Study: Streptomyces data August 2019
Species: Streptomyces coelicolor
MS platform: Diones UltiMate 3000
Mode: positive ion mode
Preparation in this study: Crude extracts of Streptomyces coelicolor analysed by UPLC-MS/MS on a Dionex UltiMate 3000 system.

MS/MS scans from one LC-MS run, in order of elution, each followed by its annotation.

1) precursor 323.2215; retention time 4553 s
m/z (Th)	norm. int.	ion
57.071	0.10	C4H9+
85.029	1.00	C4H5O2+
101.024	0.44	C4H5O3+
129.054	0.23	C6H9O3+ (loss of C13H22O)
161.096	0.08	C11H13O+ (loss of C8H18O3)
165.054	0.07	C9H9O3+ (loss of C10H22O)
175.111	0.31	C12H15O+ (loss of C7H16O3)
193.122	0.09	C12H17O2+ (loss of C7H14O2)
203.107	0.14
221.117	0.73	C13H17O3+ (loss of C6H14O)
What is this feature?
Likely formula C19H30O4 ([M+H]+, ion C19H31O4+).

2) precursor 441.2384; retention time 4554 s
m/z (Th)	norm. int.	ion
56.066	0.06
108.938	0.06
204.145	0.07
363.206	0.13	C23H27N2O2+ (loss of C2H6O3)
365.219	0.28
391.200	0.11	C24H27N2O3+ (loss of CH6O2)
395.232	1.00	C24H31N2O3+ (loss of CH2O2)
397.246	0.22	C24H33N2O3+ (loss of CO2)
423.229	0.19	C25H31N2O4+ (loss of H2O)
441.237	0.79	C25H33N2O5+ (precursor)
Annotation?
Formula C25H32N2O5 ([M+H]+), rings plus double bonds: 11. No structure assigned.

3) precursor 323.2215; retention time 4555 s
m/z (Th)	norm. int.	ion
57.071	0.09	C4H9+
85.029	1.00	C4H5O2+
101.024	0.39	C4H5O3+
129.054	0.22	C6H9O3+ (loss of C13H22O)
165.054	0.08	C9H9O3+ (loss of C10H22O)
175.111	0.20	C12H15O+ (loss of C7H16O3)
193.122	0.10	C12H17O2+ (loss of C7H14O2)
203.106	0.13
221.117	0.75	C13H17O3+ (loss of C6H14O)
267.158	0.08	C15H23O4+ (loss of C4H8)
Annotation?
Likely formula C19H30O4 ([M+H]+, ion C19H31O4+).

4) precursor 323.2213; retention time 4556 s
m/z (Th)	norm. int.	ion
85.029	1.00	C4H5O2+
101.024	0.49	C4H5O3+
129.055	0.20	C6H9O3+ (loss of C13H22O)
161.096	0.09	C11H13O+ (loss of C8H18O3)
175.111	0.29	C12H15O+ (loss of C7H16O3)
188.081	0.08
193.122	0.08	C12H17O2+ (loss of C7H14O2)
203.106	0.12
221.116	0.83	C13H17O3+ (loss of C6H14O)
267.158	0.11	C15H23O4+ (loss of C4H8)
What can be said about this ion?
Likely formula C19H30O4 ([M+H]+, ion C19H31O4+).

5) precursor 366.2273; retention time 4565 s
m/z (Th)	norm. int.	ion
260.200	0.03
274.215	0.03
276.230	0.04	C18H30NO+ (loss of C2H2O4)
288.195	0.04
302.210	0.26	C19H28NO2+ (loss of CH2O2 + H2O)
304.226	0.09	C19H30NO2+ (loss of CH2O3)
306.205	1.00	C18H28NO3+ (loss of C2H4O2)
320.221	0.09	C19H30NO3+ (loss of CH2O2)
330.205	0.17	C20H28NO3+ (loss of 2 H2O)
348.216	0.87	C20H30NO4+ (loss of H2O)
Best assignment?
Likely formula C20H31NO5 ([M+H]+, ion C20H32NO5+).
